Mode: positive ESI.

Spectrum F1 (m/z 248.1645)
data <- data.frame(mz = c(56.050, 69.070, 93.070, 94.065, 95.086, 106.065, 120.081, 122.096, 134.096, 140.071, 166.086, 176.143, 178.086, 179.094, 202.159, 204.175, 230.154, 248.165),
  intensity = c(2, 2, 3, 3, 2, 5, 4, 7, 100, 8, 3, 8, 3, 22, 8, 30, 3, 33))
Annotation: Likely formula C15H21NO2 ([M+H]+, ion C15H22NO2+). RT 4.0 min.
Peaks:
- 106.065 = C7H8N+
- 122.096 = C8H12N+
- 134.096 = C9H12N+
- 140.071 = C7H10NO2+
- 176.143 = C12H18N+ (loss of C3H4O2)
- 179.094 = C10H13NO2+•
- 202.159 = C14H20N+ (loss of CH2O2)
- 204.175 = C14H22N+ (loss of CO2)
- 248.165 = C15H22NO2+ precursor

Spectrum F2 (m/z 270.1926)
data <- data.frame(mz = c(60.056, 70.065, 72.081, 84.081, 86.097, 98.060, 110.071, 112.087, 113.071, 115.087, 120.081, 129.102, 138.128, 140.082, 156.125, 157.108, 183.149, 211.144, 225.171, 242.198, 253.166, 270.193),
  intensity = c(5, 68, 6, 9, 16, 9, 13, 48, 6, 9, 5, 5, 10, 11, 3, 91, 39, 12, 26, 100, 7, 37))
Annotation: Ion formula C12H24N5O2+; adduct and structure open. Likely class: Carboxylic acids and derivatives. RT 4.0 min.
Peaks:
- 70.065 = C4H8N+
- 72.081 = C4H10N+
- 84.081 = C5H10N+
- 86.097 = C5H12N+
- 98.060 = C5H8NO+
- 110.071 = C5H8N3+
- 112.087 = C5H10N3+
- 113.071 = C5H9N2O+
- 115.087 = C5H11N2O+
- 120.081 = C8H10N+
- 129.102 = C6H13N2O+
- 138.128 = C9H16N+
- 140.082 = C6H10N3O+
- 157.108 = C6H13N4O+
- 183.149 = C10H19N2O+ (loss of C2H5N3O)
- 211.144 = C11H19N2O2+ (loss of CH5N3)
- 225.171 = C11H21N4O+ (loss of CH3NO)
- 242.198 = C11H24N5O+ (loss of CO)
- 253.166 = C12H21N4O2+ (loss of NH3)
- 270.193 = C12H24N5O2+ precursor

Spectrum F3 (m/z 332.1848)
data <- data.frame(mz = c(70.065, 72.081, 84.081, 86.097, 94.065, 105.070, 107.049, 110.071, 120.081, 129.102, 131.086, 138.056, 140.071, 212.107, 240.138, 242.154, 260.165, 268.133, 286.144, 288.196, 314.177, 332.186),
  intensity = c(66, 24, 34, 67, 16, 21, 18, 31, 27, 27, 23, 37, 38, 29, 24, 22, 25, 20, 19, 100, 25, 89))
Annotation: Best ion formula, uncertain: C19H26NO4+. RT 4.1 min.
Peaks:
- 70.065 = C4H8N+
- 72.081 = C4H10N+
- 84.081 = C5H10N+
- 86.097 = C5H12N+
- 94.065 = C6H8N+
- 105.070 = C8H9+
- 107.049 = C7H7O+
- 120.081 = C8H10N+
- 131.086 = C10H11+
- 138.056 = C7H8NO2+
- 140.071 = C7H10NO2+
- 212.107 = C14H14NO+
- 240.138 = C16H18NO+ (loss of C3H8O3)
- 242.154 = C16H20NO+ (loss of C3H6O3)
- 260.165 = C16H22NO2+ (loss of C3H4O2)
- 268.133 = C17H18NO2+ (loss of C2H8O2)
- 286.144 = C17H20NO3+ (loss of C2H6O)
- 288.196 = C18H26NO2+ (loss of CO2)
- 332.186 = C19H26NO4+ precursor

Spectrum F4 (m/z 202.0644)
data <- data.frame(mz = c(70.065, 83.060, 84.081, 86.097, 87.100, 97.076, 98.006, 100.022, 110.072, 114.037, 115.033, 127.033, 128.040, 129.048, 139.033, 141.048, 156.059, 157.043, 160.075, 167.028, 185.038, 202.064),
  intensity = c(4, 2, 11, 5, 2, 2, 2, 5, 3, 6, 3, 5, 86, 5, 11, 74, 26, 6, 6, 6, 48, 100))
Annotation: Ion formula C7H12N3O2S+; adduct and structure open. Likely class: Carboxylic acids and derivatives. RT 4.1 min.
Peaks:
- 70.065 = C4H8N+
- 84.081 = C5H10N+
- 86.097 = C5H12N+
- 100.022 = C4H6NS+
- 114.037 = C5H8NS+ (loss of C2H4N2O2)
- 127.033 = C5H7N2S+ (loss of C2H5NO2)
- 129.048 = C5H9N2S+ (loss of C2H3NO2)
- 139.033 = C6H7N2S+ (loss of CH5NO2)
- 141.048 = C6H9N2S+ (loss of CH3NO2)
- 156.059 = C6H10N3S+ (loss of CH2O2)
- 157.043 = C6H9N2OS+ (loss of CH3NO)
- 167.028 = C7H7N2OS+ (loss of H2O + NH3)
- 185.038 = C7H9N2O2S+ (loss of NH3)
- 202.064 = C7H12N3O2S+ precursor

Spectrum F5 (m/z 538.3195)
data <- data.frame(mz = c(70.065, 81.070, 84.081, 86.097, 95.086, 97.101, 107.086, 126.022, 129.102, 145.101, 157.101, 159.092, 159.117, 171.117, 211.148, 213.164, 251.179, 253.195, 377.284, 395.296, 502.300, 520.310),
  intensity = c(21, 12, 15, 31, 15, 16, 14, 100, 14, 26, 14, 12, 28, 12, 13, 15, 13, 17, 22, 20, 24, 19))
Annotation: Likely formula C29H47NO6S ([M+H]+, ion C29H48NO6S+). Likely class: Steroids and steroid derivatives. RT 4.1 min.
Peaks:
- 70.065 = C4H8N+
- 81.070 = C6H9+
- 84.081 = C5H10N+
- 86.097 = C5H12N+
- 95.086 = C7H11+
- 97.101 = C7H13+
- 107.086 = C8H11+
- 126.022 = C2H8NO3S+
- 145.101 = C11H13+
- 157.101 = C12H13+
- 159.117 = C12H15+
- 171.117 = C13H15+
- 211.148 = C16H19+
- 213.164 = C16H21+
- 251.179 = C19H23+
- 253.195 = C19H25+
- 377.284 = C27H37O+
- 395.296 = C27H39O2+
- 502.300 = C29H44NO4S+ (loss of 2 H2O)
- 520.310 = C29H46NO5S+ (loss of H2O)
Ranked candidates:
- CC(CCCC(C)C1CCC2C3C(=O)CC4CC(=O)CCC4(C)C3CCC12C)C(=O)NCCS(=O)(=O)O as [M+H]+ (in silico), p=8%
- CC(CCCC(C)C1CC(O)C2C3CC(O)C4(O)CC(O)CCC4(C)C3CCC12C)C(=O)NCCS(=O)(=O)O as [M+H-2H2O]+, p=5%
- other, p=87%

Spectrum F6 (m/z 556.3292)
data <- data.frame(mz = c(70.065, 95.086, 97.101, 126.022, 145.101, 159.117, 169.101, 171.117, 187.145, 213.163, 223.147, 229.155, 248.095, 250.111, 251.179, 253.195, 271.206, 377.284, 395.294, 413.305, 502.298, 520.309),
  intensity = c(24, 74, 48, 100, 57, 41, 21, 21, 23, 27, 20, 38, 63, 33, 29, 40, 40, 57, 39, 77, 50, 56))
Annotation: Ion formula C29H50NO7S+; adduct and structure open. Likely class: Steroids and steroid derivatives. RT 4.2 min.
Peaks:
- 70.065 = C4H8N+
- 95.086 = C7H11+
- 97.101 = C7H13+
- 126.022 = C2H8NO3S+
- 145.101 = C11H13+
- 159.117 = C12H15+
- 169.101 = C13H13+
- 171.117 = C13H15+
- 213.163 = C16H21+
- 223.147 = C17H19+
- 248.095 = C10H18NO4S+
- 250.111 = C10H20NO4S+
- 251.179 = C19H23+
- 253.195 = C19H25+
- 271.206 = C19H27O+
- 377.284 = C27H37O+
- 395.294 = C27H39O2+
- 413.305 = C27H41O3+
- 502.298 = C29H44NO4S+ (loss of 3 H2O)
- 520.309 = C29H46NO5S+ (loss of 2 H2O)

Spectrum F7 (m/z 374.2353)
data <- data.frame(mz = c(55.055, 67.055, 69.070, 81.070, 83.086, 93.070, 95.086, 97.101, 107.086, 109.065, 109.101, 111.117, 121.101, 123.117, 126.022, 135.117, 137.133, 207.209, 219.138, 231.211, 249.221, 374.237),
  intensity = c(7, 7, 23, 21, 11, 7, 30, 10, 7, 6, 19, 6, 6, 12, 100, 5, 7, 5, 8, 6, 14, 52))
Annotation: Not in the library, but it fragments like FA 18:2 amide of taurine offset by -14.0157 = -CH2. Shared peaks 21, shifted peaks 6. That gives C19H35NO4S ([M+H]+). Reads as one CH2 fewer (demethylated form or lower homolog). The scaffold is a hypothesis. RT 4.2 min.
Peaks:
- 55.055 = C4H7+
- 67.055 = C5H7+
- 69.070 = C5H9+
- 81.070 = C6H9+
- 83.086 = C6H11+
- 93.070 = C7H9+
- 95.086 = C7H11+
- 97.101 = C7H13+
- 107.086 = C8H11+
- 109.101 = C8H13+
- 121.101 = C9H13+
- 123.117 = C9H15+
- 126.022 = C2H8NO3S+
- 135.117 = C10H15+
- 137.133 = C10H17+
- 231.211 = C17H27+
- 249.221 = C17H29O+
- 374.237 = C19H36NO4S+ precursor

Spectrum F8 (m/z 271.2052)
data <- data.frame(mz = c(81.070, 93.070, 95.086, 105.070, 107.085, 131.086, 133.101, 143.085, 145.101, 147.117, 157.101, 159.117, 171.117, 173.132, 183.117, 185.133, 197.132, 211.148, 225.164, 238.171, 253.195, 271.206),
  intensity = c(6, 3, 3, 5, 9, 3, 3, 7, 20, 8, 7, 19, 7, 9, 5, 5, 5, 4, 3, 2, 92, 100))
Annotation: Ion formula C19H27O+; adduct and structure open. Likely class: Steroids and steroid derivatives. RT 4.2 min.
Peaks:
- 81.070 = C6H9+
- 105.070 = C8H9+
- 107.085 = C8H11+
- 143.085 = C11H11+
- 145.101 = C11H13+
- 147.117 = C11H15+
- 157.101 = C12H13+
- 159.117 = C12H15+
- 171.117 = C13H15+
- 173.132 = C13H17+ (loss of C6H10O)
- 183.117 = C14H15+ (loss of C5H12O)
- 185.133 = C14H17+ (loss of C5H10O)
- 197.132 = C15H17+ (loss of C4H10O)
- 211.148 = C16H19+ (loss of C3H8O)
- 253.195 = C19H25+ (loss of H2O)
- 271.206 = C19H27O+ precursor

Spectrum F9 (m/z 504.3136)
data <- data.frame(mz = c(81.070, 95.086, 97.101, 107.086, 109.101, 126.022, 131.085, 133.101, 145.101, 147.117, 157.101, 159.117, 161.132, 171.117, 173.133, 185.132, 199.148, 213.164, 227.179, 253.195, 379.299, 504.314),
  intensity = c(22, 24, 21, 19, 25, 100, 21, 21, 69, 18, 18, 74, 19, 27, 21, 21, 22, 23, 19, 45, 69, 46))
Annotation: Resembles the [M+H]+ spectrum of FA 22:6 amide of taurine (m/z 436.2516); the precursor differs by +C5H8. 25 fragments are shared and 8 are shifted. Likely C29H45NO4S, observed as [M+H]+. Treat the relationship as a lead only. RT 4.2 min.
Peaks:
- 95.086 = C7H11+
- 107.086 = C8H11+
- 109.101 = C8H13+
- 126.022 = C2H8NO3S+
- 131.085 = C10H11+
- 133.101 = C10H13+
- 145.101 = C11H13+
- 147.117 = C11H15+
- 157.101 = C12H13+
- 159.117 = C12H15+
- 161.132 = C12H17+
- 171.117 = C13H15+
- 173.133 = C13H17+
- 185.132 = C14H17+
- 199.148 = C15H19+
- 213.164 = C16H21+
- 227.179 = C17H23+
- 253.195 = C19H25+
- 379.299 = C27H39O+
- 504.314 = C29H46NO4S+ precursor

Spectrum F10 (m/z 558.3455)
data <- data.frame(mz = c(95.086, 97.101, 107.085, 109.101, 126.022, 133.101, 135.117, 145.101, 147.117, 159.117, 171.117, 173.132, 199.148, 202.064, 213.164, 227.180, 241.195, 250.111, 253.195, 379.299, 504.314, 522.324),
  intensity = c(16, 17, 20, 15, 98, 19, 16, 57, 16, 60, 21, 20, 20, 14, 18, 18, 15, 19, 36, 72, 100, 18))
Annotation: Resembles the [M+H]+ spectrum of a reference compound (CC(CCCNCCS(=O)(=O)O)C1CCC2C3C(O)CC4CC(O)CCC4(C)C3CC(O)C12C, m/z 502.3197); the precursor differs by +C3H4O. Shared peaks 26, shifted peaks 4. Ion C29H52NO7S+, neutral C29H51NO7S. Treat the relationship as a lead only. RT 4.2 min.
Peaks:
- 95.086 = C7H11+
- 107.085 = C8H11+
- 109.101 = C8H13+
- 126.022 = C2H8NO3S+
- 133.101 = C10H13+
- 135.117 = C10H15+
- 145.101 = C11H13+
- 147.117 = C11H15+
- 159.117 = C12H15+
- 171.117 = C13H15+
- 173.132 = C13H17+
- 199.148 = C15H19+
- 213.164 = C16H21+
- 227.180 = C17H23+
- 250.111 = C10H20NO4S+
- 253.195 = C19H25+
- 379.299 = C27H39O+
- 504.314 = C29H46NO4S+ (loss of 3 H2O)
- 522.324 = C29H48NO5S+ (loss of 2 H2O)

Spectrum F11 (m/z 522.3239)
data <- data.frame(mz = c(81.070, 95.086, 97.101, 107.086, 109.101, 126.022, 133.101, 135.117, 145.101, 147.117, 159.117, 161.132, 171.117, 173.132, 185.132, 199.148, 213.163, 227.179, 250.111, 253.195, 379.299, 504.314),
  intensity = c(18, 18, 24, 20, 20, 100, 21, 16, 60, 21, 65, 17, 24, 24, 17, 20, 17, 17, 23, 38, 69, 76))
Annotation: Level 3: related to the [M+H-2H2O]+ ion of Taurocholic acid, CC(CCC(O)=NCCS(=O)(=O)O)C1CCC2C3C(O)CC4CC(O)CCC4(C)C3CC(O)C12C, with +C3H6 (+42.0470 Da). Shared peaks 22, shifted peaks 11. Ion formula C29H48NO5S+. The link is tentative. Co-elutes with F10, which gives this ion as a fragment: possibly formed in the source. RT 4.2 min.
Peaks:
- 81.070 = C6H9+
- 95.086 = C7H11+
- 107.086 = C8H11+
- 109.101 = C8H13+
- 126.022 = C2H8NO3S+
- 133.101 = C10H13+
- 145.101 = C11H13+
- 147.117 = C11H15+
- 159.117 = C12H15+
- 161.132 = C12H17+
- 171.117 = C13H15+
- 173.132 = C13H17+
- 185.132 = C14H17+
- 199.148 = C15H19+
- 213.163 = C16H21+
- 227.179 = C17H23+
- 250.111 = C10H20NO4S+
- 253.195 = C19H25+
- 379.299 = C27H39O+
- 504.314 = C29H46NO4S+ (loss of H2O)

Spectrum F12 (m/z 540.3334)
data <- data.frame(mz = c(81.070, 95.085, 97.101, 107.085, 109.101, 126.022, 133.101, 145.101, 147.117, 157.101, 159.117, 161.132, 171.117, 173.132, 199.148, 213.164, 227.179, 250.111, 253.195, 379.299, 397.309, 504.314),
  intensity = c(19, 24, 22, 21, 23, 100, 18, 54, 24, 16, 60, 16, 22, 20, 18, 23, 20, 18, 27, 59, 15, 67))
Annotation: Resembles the [M+H-H2O]+ spectrum of (((3a,7a,14a)-3,7,14-trihydroxy-24-oxocholan-24-yl)amino)ethanesulfonic acid (CC(CCC(=O)NCCS(=O)(=O)O)C1CCC2(O)C3C(O)CC4CC(O)CCC4(C)C3CCC12C, m/z 498.2884); the precursor differs by +C3H6. (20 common, 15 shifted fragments) That gives C29H50NO6S+. The link is tentative. RT 4.3 min.
Peaks:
- 81.070 = C6H9+
- 95.085 = C7H11+
- 97.101 = C7H13+
- 107.085 = C8H11+
- 109.101 = C8H13+
- 126.022 = C2H8NO3S+
- 133.101 = C10H13+
- 145.101 = C11H13+
- 147.117 = C11H15+
- 157.101 = C12H13+
- 159.117 = C12H15+
- 161.132 = C12H17+
- 171.117 = C13H15+
- 173.132 = C13H17+
- 199.148 = C15H19+
- 213.164 = C16H21+
- 227.179 = C17H23+
- 250.111 = C10H20NO4S+
- 253.195 = C19H25+
- 379.299 = C27H39O+

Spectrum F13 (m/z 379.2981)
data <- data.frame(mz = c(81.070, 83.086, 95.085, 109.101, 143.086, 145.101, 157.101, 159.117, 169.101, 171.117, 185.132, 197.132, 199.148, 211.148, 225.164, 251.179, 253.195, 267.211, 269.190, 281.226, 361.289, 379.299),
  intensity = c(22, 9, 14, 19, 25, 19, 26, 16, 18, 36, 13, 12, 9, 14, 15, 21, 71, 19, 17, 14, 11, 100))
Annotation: Ion formula C27H39O+; adduct and structure open. Likely class: Steroids and steroid derivatives. RT 4.3 min.
Peaks:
- 81.070 = C6H9+
- 83.086 = C6H11+
- 95.085 = C7H11+
- 109.101 = C8H13+
- 143.086 = C11H11+
- 145.101 = C11H13+
- 157.101 = C12H13+
- 159.117 = C12H15+
- 169.101 = C13H13+
- 171.117 = C13H15+
- 185.132 = C14H17+
- 197.132 = C15H17+
- 199.148 = C15H19+
- 211.148 = C16H19+
- 225.164 = C17H21+
- 251.179 = C19H23+
- 253.195 = C19H25+
- 267.211 = C20H27+
- 269.190 = C19H25O+
- 281.226 = C21H29+ (loss of C6H10O)
- 361.289 = C27H37+ (loss of H2O)
- 379.299 = C27H39O+ precursor

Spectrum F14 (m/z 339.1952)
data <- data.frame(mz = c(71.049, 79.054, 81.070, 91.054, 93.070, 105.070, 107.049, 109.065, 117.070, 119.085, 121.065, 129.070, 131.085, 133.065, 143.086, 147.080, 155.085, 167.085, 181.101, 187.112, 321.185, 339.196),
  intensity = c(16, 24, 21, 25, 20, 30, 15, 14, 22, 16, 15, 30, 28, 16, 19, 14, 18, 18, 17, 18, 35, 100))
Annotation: Ion formula C22H27O3+; adduct and structure open. RT 4.3 min.
Peaks:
- 71.049 = C4H7O+
- 79.054 = C6H7+
- 81.070 = C6H9+
- 91.054 = C7H7+
- 93.070 = C7H9+
- 105.070 = C8H9+
- 107.049 = C7H7O+
- 109.065 = C7H9O+
- 117.070 = C9H9+
- 119.085 = C9H11+
- 121.065 = C8H9O+
- 129.070 = C10H9+
- 131.085 = C10H11+
- 133.065 = C9H9O+
- 143.086 = C11H11+
- 147.080 = C10H11O+
- 155.085 = C12H11+
- 167.085 = C13H11+
- 181.101 = C14H13+
- 187.112 = C13H15O+
- 321.185 = C22H25O2+ (loss of H2O)
- 339.196 = C22H27O3+ precursor

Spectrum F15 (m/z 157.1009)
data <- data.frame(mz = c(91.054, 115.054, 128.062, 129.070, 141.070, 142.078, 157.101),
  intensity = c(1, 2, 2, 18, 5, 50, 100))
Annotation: Ion formula C12H13+; adduct and structure open. RT 4.3 min.
Peaks:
- 115.054 = C9H7+ (loss of C3H6)
- 129.070 = C10H9+ (loss of C2H4)
- 141.070 = C11H9+ (loss of CH4)
- 142.078 = C11H10+•
- 157.101 = C12H13+ precursor

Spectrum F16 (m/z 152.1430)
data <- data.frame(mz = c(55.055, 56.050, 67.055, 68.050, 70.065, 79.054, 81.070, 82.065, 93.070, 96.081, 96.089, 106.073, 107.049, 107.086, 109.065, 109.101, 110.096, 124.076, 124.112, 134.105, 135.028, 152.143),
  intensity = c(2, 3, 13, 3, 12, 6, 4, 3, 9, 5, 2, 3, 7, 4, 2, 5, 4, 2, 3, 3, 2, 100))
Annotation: Ion formula C10H18N+; adduct and structure open. RT 4.3 min.
Peaks:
- 55.055 = C4H7+ (loss of C6H11N)
- 56.050 = C3H6N+ (loss of C7H12)
- 67.055 = C5H7+ (loss of C5H11N)
- 68.050 = C4H6N+ (loss of C6H12)
- 70.065 = C4H8N+ (loss of C6H10)
- 79.054 = C6H7+ (loss of C4H11N)
- 81.070 = C6H9+ (loss of C4H9N)
- 82.065 = C5H8N+ (loss of C5H10)
- 93.070 = C7H9+ (loss of C3H9N)
- 96.081 = C6H10N+ (loss of C4H8)
- 107.086 = C8H11+ (loss of C2H7N)
- 109.101 = C8H13+ (loss of C2H5N)
- 110.096 = C7H12N+ (loss of C3H6)
- 124.112 = C8H14N+ (loss of C2H4)
- 152.143 = C10H18N+ precursor

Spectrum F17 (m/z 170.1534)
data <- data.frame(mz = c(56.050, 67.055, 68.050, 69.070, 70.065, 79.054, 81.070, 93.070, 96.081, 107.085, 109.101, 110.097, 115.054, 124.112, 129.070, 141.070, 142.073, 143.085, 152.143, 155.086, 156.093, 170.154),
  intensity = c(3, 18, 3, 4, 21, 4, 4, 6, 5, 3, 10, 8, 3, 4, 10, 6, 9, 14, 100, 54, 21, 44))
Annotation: Likely formula C10H19NO ([M+H]+, ion C10H20NO+). RT 4.3 min.
Peaks:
- 67.055 = C5H7+
- 70.065 = C4H8N+
- 81.070 = C6H9+ (loss of C4H11NO)
- 93.070 = C7H9+ (loss of C3H11NO)
- 96.081 = C6H10N+ (loss of C4H10O)
- 109.101 = C8H13+ (loss of C2H7NO)
- 110.097 = C7H12N+ (loss of C3H8O)
- 152.143 = C10H18N+ (loss of H2O)
- 170.154 = C10H20NO+ precursor

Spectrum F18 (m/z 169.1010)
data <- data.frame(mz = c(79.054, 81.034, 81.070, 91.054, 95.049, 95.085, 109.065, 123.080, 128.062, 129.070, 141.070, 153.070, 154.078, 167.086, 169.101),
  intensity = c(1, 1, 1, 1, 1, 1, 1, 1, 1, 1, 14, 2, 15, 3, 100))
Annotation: Ion formula C13H13+; adduct and structure open. RT 4.4 min.
Peaks:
- 81.070 = C6H9+ (loss of C7H4)
- 91.054 = C7H7+ (loss of C6H6)
- 129.070 = C10H9+ (loss of C3H4)
- 141.070 = C11H9+ (loss of C2H4)
- 153.070 = C12H9+ (loss of CH4)
- 154.078 = C12H10+•
- 169.101 = C13H13+ precursor

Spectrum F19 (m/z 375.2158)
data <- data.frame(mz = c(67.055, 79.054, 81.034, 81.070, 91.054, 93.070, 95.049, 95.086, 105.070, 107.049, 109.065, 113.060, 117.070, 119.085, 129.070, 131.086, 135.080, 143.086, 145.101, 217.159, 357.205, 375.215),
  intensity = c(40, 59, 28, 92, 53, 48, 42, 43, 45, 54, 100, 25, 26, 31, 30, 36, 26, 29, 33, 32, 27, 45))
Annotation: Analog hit: Bufarenogin | CC12CCC(O)CC1CCC1C2C(=O)C(O)C2(C)C(c3ccc(=O)oc3)CCC12O | [M+H]+ | delta -42.0106 | -C2H2O. (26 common, 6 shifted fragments) That gives C22H30O5 ([M+H]+). The link is tentative. RT 4.4 min.
Peaks:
- 67.055 = C5H7+
- 79.054 = C6H7+
- 81.034 = C5H5O+
- 81.070 = C6H9+
- 91.054 = C7H7+
- 93.070 = C7H9+
- 95.049 = C6H7O+
- 95.086 = C7H11+
- 105.070 = C8H9+
- 107.049 = C7H7O+
- 109.065 = C7H9O+
- 117.070 = C9H9+
- 119.085 = C9H11+
- 129.070 = C10H9+
- 131.086 = C10H11+
- 135.080 = C9H11O+
- 143.086 = C11H11+
- 145.101 = C11H13+
- 357.205 = C22H29O4+ (loss of H2O)
- 375.215 = C22H31O5+ precursor

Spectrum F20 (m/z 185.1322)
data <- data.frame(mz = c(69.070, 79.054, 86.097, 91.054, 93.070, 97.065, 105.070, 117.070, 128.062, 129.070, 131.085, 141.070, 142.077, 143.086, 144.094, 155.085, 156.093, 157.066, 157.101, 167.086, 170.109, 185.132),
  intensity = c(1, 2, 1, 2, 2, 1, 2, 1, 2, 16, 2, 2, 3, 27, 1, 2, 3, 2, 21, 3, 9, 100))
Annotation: Ion formula C14H17+; adduct and structure open. RT 4.4 min.
Peaks:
- 69.070 = C5H9+
- 79.054 = C6H7+
- 91.054 = C7H7+ (loss of C7H10)
- 93.070 = C7H9+ (loss of C7H8)
- 105.070 = C8H9+ (loss of C6H8)
- 117.070 = C9H9+ (loss of C5H8)
- 129.070 = C10H9+ (loss of C4H8)
- 131.085 = C10H11+ (loss of C4H6)
- 141.070 = C11H9+ (loss of C3H8)
- 142.077 = C11H10+•
- 143.086 = C11H11+ (loss of C3H6)
- 155.085 = C12H11+ (loss of C2H6)
- 157.101 = C12H13+ (loss of C2H4)
- 170.109 = C13H14+•
- 185.132 = C14H17+ precursor

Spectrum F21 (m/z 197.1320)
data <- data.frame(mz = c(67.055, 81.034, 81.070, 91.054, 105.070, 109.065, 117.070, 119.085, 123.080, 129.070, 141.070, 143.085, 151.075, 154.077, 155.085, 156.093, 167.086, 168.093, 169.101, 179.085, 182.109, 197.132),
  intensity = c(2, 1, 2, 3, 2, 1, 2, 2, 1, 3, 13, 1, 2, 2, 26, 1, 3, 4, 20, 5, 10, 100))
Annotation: Ion formula C15H17+; adduct and structure open. RT 4.5 min.
Peaks:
- 67.055 = C5H7+
- 81.070 = C6H9+
- 91.054 = C7H7+
- 105.070 = C8H9+ (loss of C7H8)
- 117.070 = C9H9+ (loss of C6H8)
- 119.085 = C9H11+ (loss of C6H6)
- 129.070 = C10H9+ (loss of C5H8)
- 141.070 = C11H9+ (loss of C4H8)
- 143.085 = C11H11+ (loss of C4H6)
- 155.085 = C12H11+ (loss of C3H6)
- 167.086 = C13H11+ (loss of C2H6)
- 168.093 = C13H12+•
- 169.101 = C13H13+ (loss of C2H4)
- 182.109 = C14H14+•
- 197.132 = C15H17+ precursor

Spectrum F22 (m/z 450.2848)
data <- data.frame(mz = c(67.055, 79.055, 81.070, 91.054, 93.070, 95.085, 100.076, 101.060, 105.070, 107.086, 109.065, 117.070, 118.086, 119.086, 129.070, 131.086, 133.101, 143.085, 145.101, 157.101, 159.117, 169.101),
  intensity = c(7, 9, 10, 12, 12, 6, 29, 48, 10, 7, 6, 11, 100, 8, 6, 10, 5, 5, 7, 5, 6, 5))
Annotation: Ion formula C25H40NO6+; adduct and structure open. RT 4.5 min.
Peaks:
- 67.055 = C5H7+
- 79.055 = C6H7+
- 81.070 = C6H9+
- 91.054 = C7H7+
- 93.070 = C7H9+
- 95.085 = C7H11+
- 100.076 = C5H10NO+
- 101.060 = C5H9O2+
- 105.070 = C8H9+
- 107.086 = C8H11+
- 109.065 = C7H9O+
- 117.070 = C9H9+
- 118.086 = C5H12NO2+
- 119.086 = C9H11+
- 129.070 = C10H9+
- 131.086 = C10H11+
- 133.101 = C10H13+
- 143.085 = C11H11+
- 145.101 = C11H13+
- 157.101 = C12H13+
- 159.117 = C12H15+
- 169.101 = C13H13+

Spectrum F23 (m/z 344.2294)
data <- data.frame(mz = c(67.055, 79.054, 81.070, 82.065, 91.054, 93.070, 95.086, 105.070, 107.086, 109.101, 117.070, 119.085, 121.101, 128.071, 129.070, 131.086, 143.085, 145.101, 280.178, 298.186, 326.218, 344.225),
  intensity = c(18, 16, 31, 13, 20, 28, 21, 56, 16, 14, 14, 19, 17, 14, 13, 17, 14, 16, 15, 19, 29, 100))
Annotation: No annotation. RT 4.5 min.

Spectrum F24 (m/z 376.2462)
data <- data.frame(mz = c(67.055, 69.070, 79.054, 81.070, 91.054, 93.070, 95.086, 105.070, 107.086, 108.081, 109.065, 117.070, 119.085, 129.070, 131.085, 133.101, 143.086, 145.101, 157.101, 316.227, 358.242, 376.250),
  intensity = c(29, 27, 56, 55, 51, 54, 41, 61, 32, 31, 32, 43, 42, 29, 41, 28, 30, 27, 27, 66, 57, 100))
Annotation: Ion formula C22H34NO4+; adduct and structure open. RT 4.5 min.
Peaks:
- 67.055 = C5H7+
- 69.070 = C5H9+
- 79.054 = C6H7+
- 81.070 = C6H9+
- 91.054 = C7H7+
- 93.070 = C7H9+
- 95.086 = C7H11+
- 105.070 = C8H9+
- 107.086 = C8H11+
- 108.081 = C7H10N+
- 109.065 = C7H9O+
- 117.070 = C9H9+
- 119.085 = C9H11+
- 129.070 = C10H9+
- 131.085 = C10H11+
- 133.101 = C10H13+
- 143.086 = C11H11+
- 145.101 = C11H13+
- 157.101 = C12H13+
- 316.227 = C20H30NO2+ (loss of C2H4O2)
- 376.250 = C22H34NO4+ precursor

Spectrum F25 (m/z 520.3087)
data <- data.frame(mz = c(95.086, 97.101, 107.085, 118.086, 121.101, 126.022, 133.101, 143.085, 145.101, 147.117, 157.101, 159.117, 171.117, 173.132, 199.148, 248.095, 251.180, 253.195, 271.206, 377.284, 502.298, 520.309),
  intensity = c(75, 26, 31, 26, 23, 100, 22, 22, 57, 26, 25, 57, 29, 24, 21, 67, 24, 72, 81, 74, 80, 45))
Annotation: The ion is best explained as C29H46NO5S+. RT 4.5 min.
Peaks:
- 95.086 = C7H11+
- 97.101 = C7H13+
- 107.085 = C8H11+
- 118.086 = C5H12NO2+
- 121.101 = C9H13+
- 126.022 = C2H8NO3S+
- 133.101 = C10H13+
- 143.085 = C11H11+
- 145.101 = C11H13+
- 147.117 = C11H15+
- 157.101 = C12H13+
- 159.117 = C12H15+
- 171.117 = C13H15+
- 173.132 = C13H17+
- 199.148 = C15H19+
- 248.095 = C10H18NO4S+
- 251.180 = C19H23+
- 253.195 = C19H25+
- 271.206 = C19H27O+
- 377.284 = C27H37O+
- 502.298 = C29H44NO4S+ (loss of H2O)
- 520.309 = C29H46NO5S+ precursor

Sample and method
Source given for the study: environmental samples
MS platform: Q Exactive
Method: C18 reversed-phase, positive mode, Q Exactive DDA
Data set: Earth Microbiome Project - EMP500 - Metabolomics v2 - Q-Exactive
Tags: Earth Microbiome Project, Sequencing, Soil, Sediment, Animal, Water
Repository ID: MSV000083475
